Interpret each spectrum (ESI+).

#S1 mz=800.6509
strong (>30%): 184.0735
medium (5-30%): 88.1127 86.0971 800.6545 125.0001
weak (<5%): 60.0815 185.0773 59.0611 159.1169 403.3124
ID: Lipid: PC O-38:2 (C46H90NO7P, [M+H]+). Sum composition; the individual chains are not resolved. RT = 10.9 min.
Fragment ions: m/z 800.6545 C46H91NO7P+ (precursor); m/z 125.0001 C2H6O4P+; m/z 88.1127 C5H14N+; m/z 86.0971 C5H12N+; m/z 60.0815 C3H10N+

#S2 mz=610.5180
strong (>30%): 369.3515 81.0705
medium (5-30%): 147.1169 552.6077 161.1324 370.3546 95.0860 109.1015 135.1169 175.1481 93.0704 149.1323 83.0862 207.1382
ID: Likely formula C40H64O3 ([M+NH4]+, ion C40H68NO3+). Estimated probability 0.92. RT = 11.0 min.
Fragment ions: m/z 369.3515 C27H45+; m/z 207.1382 C13H19O2+; m/z 175.1481 C13H19+; m/z 161.1324 C12H17+; m/z 149.1323 C11H17+; m/z 147.1169 C11H15+; m/z 135.1169 C10H15+; m/z 109.1015 C8H13+; m/z 95.0860 C7H11+; m/z 93.0704 C7H9+; m/z 83.0862 C6H11+; m/z 81.0705 C6H9+
Candidates for C40H64O3 [M+NH4]+, with the chance of each: CCCCCc1cc(C)c(CCC(=O)OC2CCC3(C)C(=CCC4C3CCC3(C)C(C(C)CCCC(C)C)CCC43)C2)o1: 8%; CCCc1cc(C)c(CCCCC(=O)OC2CCC3(C)C(=CCC4C3CCC3(C)C(C(C)CCCC(C)C)CCC43)C2)o1 (in silico): 3%; something else: 89%

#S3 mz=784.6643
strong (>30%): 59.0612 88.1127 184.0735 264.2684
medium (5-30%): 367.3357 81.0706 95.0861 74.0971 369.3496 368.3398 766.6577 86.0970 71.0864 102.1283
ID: hexosylceramide; HexCer 18:1;O2/22:0; C46H89NO8; [M+H]+. Double-bond positions are not determined. RT = 11.1 min.
Fragment ions: m/z 766.6577 C46H88NO7+ (loss of H2O); m/z 367.3357 C27H43+; m/z 264.2684 C18H34N+; m/z 102.1283 C6H16N+; m/z 95.0861 C7H11+; m/z 88.1127 C5H14N+; m/z 81.0706 C6H9+; m/z 74.0971 C4H12N+; m/z 71.0864 C5H11+

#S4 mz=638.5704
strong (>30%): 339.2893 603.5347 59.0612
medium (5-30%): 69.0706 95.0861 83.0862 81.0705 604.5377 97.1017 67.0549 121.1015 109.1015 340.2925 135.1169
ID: Lipid: DG 18:1_18:1 (C39H72O5, [M+NH4]+). RT = 11.0 min.
Fragment ions: m/z 603.5347 C39H71O4+ (loss of H2O + NH3); m/z 339.2893 C21H39O3+; m/z 135.1169 C10H15+; m/z 121.1015 C9H13+; m/z 109.1015 C8H13+; m/z 97.1017 C7H13+; m/z 95.0861 C7H11+; m/z 83.0862 C6H11+; m/z 81.0705 C6H9+; m/z 69.0706 C5H9+; m/z 67.0549 C5H7+

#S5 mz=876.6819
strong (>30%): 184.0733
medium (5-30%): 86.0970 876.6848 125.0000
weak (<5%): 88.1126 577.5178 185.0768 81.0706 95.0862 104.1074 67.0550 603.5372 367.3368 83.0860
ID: [M+H]+ of PC O-44:6, C52H94NO7P (rule-based lipid annotation). Only the total of carbons and double bonds is known. RT = 11.1 min.
Fragment ions: m/z 876.6848 C52H95NO7P+ (precursor); m/z 125.0000 C2H6O4P+; m/z 88.1126 C5H14N+; m/z 86.0970 C5H12N+

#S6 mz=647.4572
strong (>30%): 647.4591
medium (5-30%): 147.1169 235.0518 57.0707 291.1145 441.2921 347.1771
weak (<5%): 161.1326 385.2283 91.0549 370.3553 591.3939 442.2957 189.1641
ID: Likely formula C42H63O3P ([M+H]+, ion C42H64O3P+). Estimated probability 0.95. RT = 11.4 min.
Fragment ions: m/z 647.4591 C42H64O3P+ (precursor); m/z 347.1771 C20H28O3P+; m/z 291.1145 C16H20O3P+; m/z 235.0518 C12H12O3P+; m/z 189.1641 C14H21+; m/z 161.1326 C12H17+; m/z 147.1169 C11H15+; m/z 91.0549 C7H7+; m/z 57.0707 C4H9+
Candidates for C42H63O3P [M+H]+, with the chance of each: Irgafos 168, CC(C)(C)c1ccc(OP(Oc2ccc(C(C)(C)C)cc2C(C)(C)C)Oc2ccc(C(C)(C)C)cc2C(C)(C)C)c(C(C)(C)C)c1: 30%; tris(3,5-ditert-butylphenyl) phosphite, CC(C)(C)c1cc(OP(Oc2cc(C(C)(C)C)cc(C(C)(C)C)c2)Oc2cc(C(C)(C)C)cc(C(C)(C)C)c2)cc(C(C)(C)C)c1: 7%; something else: 63%

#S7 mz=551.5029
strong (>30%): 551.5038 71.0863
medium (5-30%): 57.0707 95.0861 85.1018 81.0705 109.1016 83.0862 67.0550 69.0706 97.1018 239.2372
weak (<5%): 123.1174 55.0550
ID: The ion is C35H67O4+. Class: Glycerolipids. Estimated probability 1.00. RT = 10.9 min.
Fragment ions: m/z 551.5038 C35H67O4+ (precursor); m/z 239.2372 C16H31O+; m/z 123.1174 C9H15+; m/z 109.1016 C8H13+; m/z 97.1018 C7H13+; m/z 95.0861 C7H11+; m/z 85.1018 C6H13+; m/z 83.0862 C6H11+; m/z 81.0705 C6H9+; m/z 71.0863 C5H11+; m/z 69.0706 C5H9+; m/z 67.0550 C5H7+; m/z 57.0707 C4H9+; m/z 55.0550 C4H7+

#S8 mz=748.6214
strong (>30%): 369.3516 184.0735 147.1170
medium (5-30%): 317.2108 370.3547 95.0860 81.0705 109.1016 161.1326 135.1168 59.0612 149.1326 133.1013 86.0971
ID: Lipid: PC O-34:0 (C42H86NO7P, [M+H]+). Sum composition; the individual chains are not resolved. RT = 10.8 min.
Fragment ions: m/z 369.3516 C27H45+; m/z 317.2108 C20H29O3+; m/z 161.1326 C12H17+; m/z 149.1326 C11H17+; m/z 147.1170 C11H15+; m/z 135.1168 C10H15+; m/z 133.1013 C10H13+; m/z 109.1016 C8H13+; m/z 95.0860 C7H11+; m/z 86.0971 C5H12N+; m/z 81.0705 C6H9+

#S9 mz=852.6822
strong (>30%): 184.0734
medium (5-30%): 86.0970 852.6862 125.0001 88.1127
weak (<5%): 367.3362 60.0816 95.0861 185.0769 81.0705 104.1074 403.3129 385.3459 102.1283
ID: [M+H]+ of PC O-42:4, C50H94NO7P (rule-based lipid annotation). RT = 11.2 min.
Fragment ions: m/z 852.6862 C50H95NO7P+ (precursor); m/z 367.3362 C27H43+; m/z 125.0001 C2H6O4P+; m/z 88.1127 C5H14N+; m/z 86.0970 C5H12N+

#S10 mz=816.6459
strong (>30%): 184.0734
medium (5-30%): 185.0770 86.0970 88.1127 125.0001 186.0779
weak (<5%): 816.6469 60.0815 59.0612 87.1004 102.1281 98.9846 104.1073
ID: [M+H]+ of PC 38:1, C46H90NO8P (rule-based lipid annotation). RT = 11.0 min.
Fragment ions: m/z 816.6469 C46H91NO8P+ (precursor); m/z 125.0001 C2H6O4P+; m/z 88.1127 C5H14N+; m/z 86.0970 C5H12N+

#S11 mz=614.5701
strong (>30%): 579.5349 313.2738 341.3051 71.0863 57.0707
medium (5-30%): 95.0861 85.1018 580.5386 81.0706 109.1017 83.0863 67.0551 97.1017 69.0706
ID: diacylglycerol; DG 16:0_18:0; C37H72O5; [M+NH4]+. Branching and the place of the chain on the backbone are not determined. RT = 11.3 min.
Fragment ions: m/z 579.5349 C37H71O4+ (loss of H2O + NH3); m/z 341.3051 C21H41O3+; m/z 313.2738 C19H37O3+; m/z 109.1017 C8H13+; m/z 97.1017 C7H13+; m/z 95.0861 C7H11+; m/z 85.1018 C6H13+; m/z 83.0863 C6H11+; m/z 81.0706 C6H9+; m/z 71.0863 C5H11+; m/z 69.0706 C5H9+; m/z 67.0551 C5H7+; m/z 57.0707 C4H9+

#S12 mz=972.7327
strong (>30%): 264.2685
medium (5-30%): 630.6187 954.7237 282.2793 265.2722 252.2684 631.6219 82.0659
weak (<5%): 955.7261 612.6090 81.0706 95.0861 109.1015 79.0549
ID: Likely formula C54H101NO13 ([M+H]+, ion C54H102NO13+). Estimated probability 1.00. RT = 10.9 min.
Fragment ions: m/z 954.7237 C54H100NO12+ (loss of H2O); m/z 630.6187 C42H80NO2+; m/z 612.6090 C42H78NO+; m/z 282.2793 C18H36NO+; m/z 264.2685 C18H34N+; m/z 252.2684 C17H34N+; m/z 82.0659 C5H8N+

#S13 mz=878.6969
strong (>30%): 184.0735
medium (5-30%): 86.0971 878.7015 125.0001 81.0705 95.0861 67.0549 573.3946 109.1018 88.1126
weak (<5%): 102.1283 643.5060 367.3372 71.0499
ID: ether phosphatidylcholine; PC O-44:5; C52H96NO7P; [M+H]+. RT = 11.1 min.
Fragment ions: m/z 878.7015 C52H97NO7P+ (precursor); m/z 643.5060 C37H72O6P+; m/z 573.3946 C31H58O7P+; m/z 125.0001 C2H6O4P+; m/z 109.1018 C8H13+; m/z 102.1283 C6H16N+; m/z 95.0861 C7H11+; m/z 88.1126 C5H14N+; m/z 86.0971 C5H12N+; m/z 81.0705 C6H9+; m/z 67.0549 C5H7+

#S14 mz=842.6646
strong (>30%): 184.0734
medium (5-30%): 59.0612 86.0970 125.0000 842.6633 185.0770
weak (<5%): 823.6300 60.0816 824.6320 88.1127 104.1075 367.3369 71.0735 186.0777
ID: PC 40:2, C48H92NO8P, [M+H]+; phosphatidylcholine by its class-specific fragments. RT = 11.0 min.
Fragment ions: m/z 842.6633 C48H93NO8P+ (precursor); m/z 125.0000 C2H6O4P+; m/z 86.0970 C5H12N+; m/z 60.0816 C3H10N+

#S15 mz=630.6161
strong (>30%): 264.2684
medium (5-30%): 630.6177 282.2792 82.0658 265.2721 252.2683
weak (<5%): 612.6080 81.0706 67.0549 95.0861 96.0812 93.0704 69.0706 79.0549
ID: The ion is C42H80NO2+. Class: Sphingolipids. Estimated probability 1.00. RT = 11.4 min.
Fragment ions: m/z 630.6177 C42H80NO2+ (precursor); m/z 612.6080 C42H78NO+ (loss of H2O); m/z 282.2792 C18H36NO+; m/z 264.2684 C18H34N+; m/z 252.2683 C17H34N+; m/z 82.0658 C5H8N+

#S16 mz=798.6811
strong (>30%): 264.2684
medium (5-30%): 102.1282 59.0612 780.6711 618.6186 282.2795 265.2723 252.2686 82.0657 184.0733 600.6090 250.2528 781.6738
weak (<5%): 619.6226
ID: Lipid: HexCer 18:1;O2/23:0 (C47H91NO8, [M+H]+). Double-bond positions are not determined. RT = 11.3 min.
Fragment ions: m/z 780.6711 C47H90NO7+ (loss of H2O); m/z 618.6186 C41H80NO2+; m/z 600.6090 C41H78NO+; m/z 282.2795 C18H36NO+; m/z 264.2684 C18H34N+; m/z 252.2686 C17H34N+; m/z 250.2528 C17H32N+; m/z 102.1282 C6H16N+; m/z 82.0657 C5H8N+

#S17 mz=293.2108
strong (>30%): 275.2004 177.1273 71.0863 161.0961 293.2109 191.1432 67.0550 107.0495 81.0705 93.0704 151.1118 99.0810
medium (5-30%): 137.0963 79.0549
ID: The ion is C18H29O3+. Estimated probability 1.00. RT = 10.8 min.
Fragment ions: m/z 293.2109 C18H29O3+ (precursor); m/z 275.2004 C18H27O2+ (loss of H2O); m/z 191.1432 C13H19O+; m/z 177.1273 C12H17O+; m/z 161.0961 C11H13O+; m/z 151.1118 C10H15O+; m/z 137.0963 C9H13O+; m/z 107.0495 C7H7O+; m/z 99.0810 C6H11O+; m/z 93.0704 C7H9+; m/z 81.0705 C6H9+; m/z 79.0549 C6H7+; m/z 71.0863 C5H11+; m/z 67.0550 C5H7+

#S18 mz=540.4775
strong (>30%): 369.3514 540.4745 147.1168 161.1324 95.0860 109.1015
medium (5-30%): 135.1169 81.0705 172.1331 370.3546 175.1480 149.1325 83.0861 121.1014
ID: Likely formula C36H61NO2 ([M+H]+, ion C36H62NO2+). Estimated probability 0.79. RT = 11.1 min.
Fragment ions: m/z 540.4745 C36H62NO2+ (precursor); m/z 369.3514 C27H45+; m/z 175.1480 C13H19+; m/z 172.1331 C9H18NO2+; m/z 161.1324 C12H17+; m/z 149.1325 C11H17+; m/z 147.1168 C11H15+; m/z 135.1169 C10H15+; m/z 121.1014 C9H13+; m/z 109.1015 C8H13+; m/z 95.0860 C7H11+; m/z 83.0861 C6H11+; m/z 81.0705 C6H9+
Candidates for C36H61NO2 [M+H]+, with the chance of each: CC(C)CCCC(C)C1CCC2C3CC=C4CC(NCC5(CC(=O)O)CCCCC5)CCC4(C)C3CCC12C (in silico): 9%; CC(C)CCCC(C)C1CCC2C3CC=C4CC(OC(=O)CC5(CN)CCCCC5)CCC4(C)C3CCC12C (in silico): 6%; something else: 85%

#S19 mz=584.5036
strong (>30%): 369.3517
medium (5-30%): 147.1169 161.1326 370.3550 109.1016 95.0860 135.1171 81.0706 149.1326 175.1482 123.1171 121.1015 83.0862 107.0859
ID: Tentative composition C38H66NO3+. Estimated probability 0.59. RT = 10.8 min.
Fragment ions: m/z 369.3517 C27H45+; m/z 175.1482 C13H19+; m/z 161.1326 C12H17+; m/z 149.1326 C11H17+; m/z 147.1169 C11H15+; m/z 135.1171 C10H15+; m/z 123.1171 C9H15+; m/z 121.1015 C9H13+; m/z 109.1016 C8H13+; m/z 107.0859 C8H11+; m/z 95.0860 C7H11+; m/z 83.0862 C6H11+; m/z 81.0706 C6H9+
Candidates for C38H62O3 [M+NH4]+, with the chance of each: CC(C)=CCCC(C)=CCOC(=O)OC1CCC2(C)C(=CCC3C2CCC2(C)C(C(C)CCCC(C)C)CCC32)C1: 10%; something else: 90%

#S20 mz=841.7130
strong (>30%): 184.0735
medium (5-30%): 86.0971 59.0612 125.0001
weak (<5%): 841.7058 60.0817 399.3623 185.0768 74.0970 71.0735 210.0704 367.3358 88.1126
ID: Lipid: SM 44:2;O2 (C49H97N2O6P, [M+H]+). Sum composition; the individual chains are not resolved. RT = 11.3 min.
Fragment ions: m/z 125.0001 C2H6O4P+; m/z 86.0971 C5H12N+; m/z 59.0612 C2H7N2+

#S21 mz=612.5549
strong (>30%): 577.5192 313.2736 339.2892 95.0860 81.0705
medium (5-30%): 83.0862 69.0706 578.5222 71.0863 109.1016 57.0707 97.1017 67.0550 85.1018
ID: Lipid: DG 16:0_18:1 (C37H70O5, [M+NH4]+). Chain lengths come from the fragments; sn-positions and double-bond positions are open. RT = 10.9 min.
Fragment ions: m/z 577.5192 C37H69O4+ (loss of H2O + NH3); m/z 339.2892 C21H39O3+; m/z 313.2736 C19H37O3+; m/z 109.1016 C8H13+; m/z 97.1017 C7H13+; m/z 95.0860 C7H11+; m/z 85.1018 C6H13+; m/z 83.0862 C6H11+; m/z 81.0705 C6H9+; m/z 71.0863 C5H11+; m/z 69.0706 C5H9+; m/z 67.0550 C5H7+; m/z 57.0707 C4H9+

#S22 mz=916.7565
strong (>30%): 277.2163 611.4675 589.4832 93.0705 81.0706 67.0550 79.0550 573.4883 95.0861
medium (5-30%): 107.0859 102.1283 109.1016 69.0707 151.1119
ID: The ion is C56H102NO8+. Estimated probability 0.92. RT = 11.3 min.
Fragment ions: m/z 589.4832 C37H65O5+; m/z 573.4883 C37H65O4+; m/z 277.2163 C18H29O2+; m/z 151.1119 C10H15O+; m/z 109.1016 C8H13+; m/z 107.0859 C8H11+; m/z 95.0861 C7H11+; m/z 93.0705 C7H9+; m/z 81.0706 C6H9+; m/z 79.0550 C6H7+; m/z 69.0707 C5H9+; m/z 67.0550 C5H7+

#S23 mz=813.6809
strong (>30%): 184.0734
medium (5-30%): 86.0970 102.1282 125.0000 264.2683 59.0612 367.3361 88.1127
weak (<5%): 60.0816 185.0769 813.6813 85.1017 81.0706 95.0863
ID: Fragments are those of a sphingomyelin. Mass fits SM 42:2;O2, C47H93N2O6P, as [M+H]+. Sum composition; the individual chains are not resolved. RT = 11.2 min.
Fragment ions: m/z 813.6813 C47H94N2O6P+ (precursor); m/z 264.2683 C18H34N+; m/z 125.0000 C2H6O4P+; m/z 102.1282 C6H16N+; m/z 88.1127 C5H14N+; m/z 86.0970 C5H12N+; m/z 59.0612 C2H7N2+

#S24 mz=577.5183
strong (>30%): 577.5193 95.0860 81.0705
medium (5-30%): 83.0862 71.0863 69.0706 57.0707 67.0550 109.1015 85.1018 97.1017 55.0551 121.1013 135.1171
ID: The ion is C37H69O4+. Class: Glycerolipids. Estimated probability 1.00. RT = 11.0 min.
Fragment ions: m/z 577.5193 C37H69O4+ (precursor); m/z 135.1171 C10H15+; m/z 121.1013 C9H13+; m/z 109.1015 C8H13+; m/z 97.1017 C7H13+; m/z 95.0860 C7H11+; m/z 85.1018 C6H13+; m/z 83.0862 C6H11+; m/z 81.0705 C6H9+; m/z 71.0863 C5H11+; m/z 69.0706 C5H9+; m/z 67.0550 C5H7+; m/z 57.0707 C4H9+; m/z 55.0551 C4H7+

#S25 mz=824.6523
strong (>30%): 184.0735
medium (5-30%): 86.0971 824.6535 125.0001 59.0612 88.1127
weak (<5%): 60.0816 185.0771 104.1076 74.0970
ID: Level 3: PC O-40:4 | C48H90NO7P | [M+H]+. RT = 10.8 min.
Fragment ions: m/z 824.6535 C48H91NO7P+ (precursor); m/z 125.0001 C2H6O4P+; m/z 88.1127 C5H14N+; m/z 86.0971 C5H12N+

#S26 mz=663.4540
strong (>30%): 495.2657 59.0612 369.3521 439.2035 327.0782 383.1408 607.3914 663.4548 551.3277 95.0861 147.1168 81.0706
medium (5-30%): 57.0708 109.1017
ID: Likely formula C42H63O4P ([M+H]+, ion C42H64O4P+). Estimated probability 0.94. RT = 10.9 min.
Fragment ions: m/z 663.4548 C42H64O4P+ (precursor); m/z 607.3914 C38H56O4P+ (loss of C4H8); m/z 551.3277 C34H48O4P+; m/z 495.2657 C30H40O4P+; m/z 439.2035 C26H32O4P+; m/z 383.1408 C22H24O4P+; m/z 369.3521 C27H45+; m/z 327.0782 C18H16O4P+; m/z 147.1168 C11H15+; m/z 109.1017 C8H13+; m/z 95.0861 C7H11+; m/z 81.0706 C6H9+; m/z 57.0708 C4H9+
Candidates for C42H63O4P [M+H]+, with the chance of each: Tris(2,4-di-tert-butylphenyl)phosphate, CC(C)(C)c1ccc(OP(=O)(Oc2ccc(C(C)(C)C)cc2C(C)(C)C)Oc2ccc(C(C)(C)C)cc2C(C)(C)C)c(C(C)(C)C)c1: 30%; tris(3,5-ditert-butylphenyl) phosphate, CC(C)(C)c1cc(OP(=O)(Oc2cc(C(C)(C)C)cc(C(C)(C)C)c2)Oc2cc(C(C)(C)C)cc(C(C)(C)C)c2)cc(C(C)(C)C)c1: 4%; tris(3,4-ditert-butylphenyl) phosphate, CC(C)(C)c1ccc(OP(=O)(Oc2ccc(C(C)(C)C)c(C(C)(C)C)c2)Oc2ccc(C(C)(C)C)c(C(C)(C)C)c2)cc1C(C)(C)C: 3%; something else: 63%

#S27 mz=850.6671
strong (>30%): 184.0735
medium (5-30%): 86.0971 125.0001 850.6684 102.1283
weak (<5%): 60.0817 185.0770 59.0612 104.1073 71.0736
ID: [M+H]+ of PC O-42:5, C50H92NO7P (rule-based lipid annotation). Only the total of carbons and double bonds is known. RT = 10.8 min.
Fragment ions: m/z 850.6684 C50H93NO7P+ (precursor); m/z 125.0001 C2H6O4P+; m/z 102.1283 C6H16N+; m/z 86.0971 C5H12N+

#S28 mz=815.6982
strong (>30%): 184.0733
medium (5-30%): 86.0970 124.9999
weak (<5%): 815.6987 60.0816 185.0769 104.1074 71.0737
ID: Fragments are those of a sphingomyelin. Mass fits SM 42:1;O2, C47H95N2O6P, as [M+H]+. Sum composition; the individual chains are not resolved. RT = 11.3 min.
Fragment ions: m/z 815.6987 C47H96N2O6P+ (precursor); m/z 124.9999 C2H6O4P+; m/z 86.0970 C5H12N+

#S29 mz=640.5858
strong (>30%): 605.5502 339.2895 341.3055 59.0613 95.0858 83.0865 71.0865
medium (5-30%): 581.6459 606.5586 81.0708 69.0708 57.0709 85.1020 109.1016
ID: Lipid: DG 18:0_18:1 (C39H74O5, [M+NH4]+). Double-bond positions are not determined. RT = 11.4 min.
Fragment ions: m/z 605.5502 C39H73O4+ (loss of H2O + NH3); m/z 341.3055 C21H41O3+; m/z 339.2895 C21H39O3+; m/z 109.1016 C8H13+; m/z 95.0858 C7H11+; m/z 85.1020 C6H13+; m/z 83.0865 C6H11+; m/z 81.0708 C6H9+; m/z 71.0865 C5H11+; m/z 69.0708 C5H9+; m/z 57.0709 C4H9+

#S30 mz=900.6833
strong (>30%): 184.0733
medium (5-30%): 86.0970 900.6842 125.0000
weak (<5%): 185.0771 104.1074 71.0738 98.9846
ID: The ion is C54H95NO7P+. Estimated probability 0.93. RT = 10.7 min.
Fragment ions: m/z 900.6842 C54H95NO7P+ (precursor); m/z 125.0000 C2H6O4P+; m/z 86.0970 C5H12N+

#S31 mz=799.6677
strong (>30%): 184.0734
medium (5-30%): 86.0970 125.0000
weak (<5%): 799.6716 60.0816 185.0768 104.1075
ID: [M+H]+ of SM 41:2;O2, C46H91N2O6P (rule-based lipid annotation). Only the total of carbons and double bonds is known. RT = 10.8 min.
Fragment ions: m/z 799.6716 C46H92N2O6P+ (precursor); m/z 125.0000 C2H6O4P+; m/z 86.0970 C5H12N+

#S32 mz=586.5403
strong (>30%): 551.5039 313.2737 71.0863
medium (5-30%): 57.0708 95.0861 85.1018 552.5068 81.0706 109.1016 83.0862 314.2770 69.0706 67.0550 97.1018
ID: Level 3: DG 16:0_16:0 | C35H68O5 | [M+NH4]+. Branching and the place of the chain on the backbone are not determined. RT = 10.9 min.
Fragment ions: m/z 551.5039 C35H67O4+ (loss of H2O + NH3); m/z 313.2737 C19H37O3+; m/z 109.1016 C8H13+; m/z 97.1018 C7H13+; m/z 95.0861 C7H11+; m/z 85.1018 C6H13+; m/z 83.0862 C6H11+; m/z 81.0706 C6H9+; m/z 71.0863 C5H11+; m/z 69.0706 C5H9+; m/z 67.0550 C5H7+; m/z 57.0708 C4H9+

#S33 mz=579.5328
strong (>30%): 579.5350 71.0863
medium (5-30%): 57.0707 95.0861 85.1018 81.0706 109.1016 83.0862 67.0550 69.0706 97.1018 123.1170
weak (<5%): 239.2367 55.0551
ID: The ion is C37H71O4+. Estimated probability 1.00. RT = 11.3 min.
Fragment ions: m/z 579.5350 C37H71O4+ (precursor); m/z 239.2367 C16H31O+; m/z 123.1170 C9H15+; m/z 109.1016 C8H13+; m/z 97.1018 C7H13+; m/z 95.0861 C7H11+; m/z 85.1018 C6H13+; m/z 83.0862 C6H11+; m/z 81.0706 C6H9+; m/z 71.0863 C5H11+; m/z 69.0706 C5H9+; m/z 67.0550 C5H7+; m/z 57.0707 C4H9+; m/z 55.0551 C4H7+

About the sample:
Species: Homo sapiens
Preparation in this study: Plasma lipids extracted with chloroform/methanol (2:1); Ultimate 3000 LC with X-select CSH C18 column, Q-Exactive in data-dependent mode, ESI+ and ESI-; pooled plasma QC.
Material: plasma
Extract: chloroform/methanol (2:1)
Study: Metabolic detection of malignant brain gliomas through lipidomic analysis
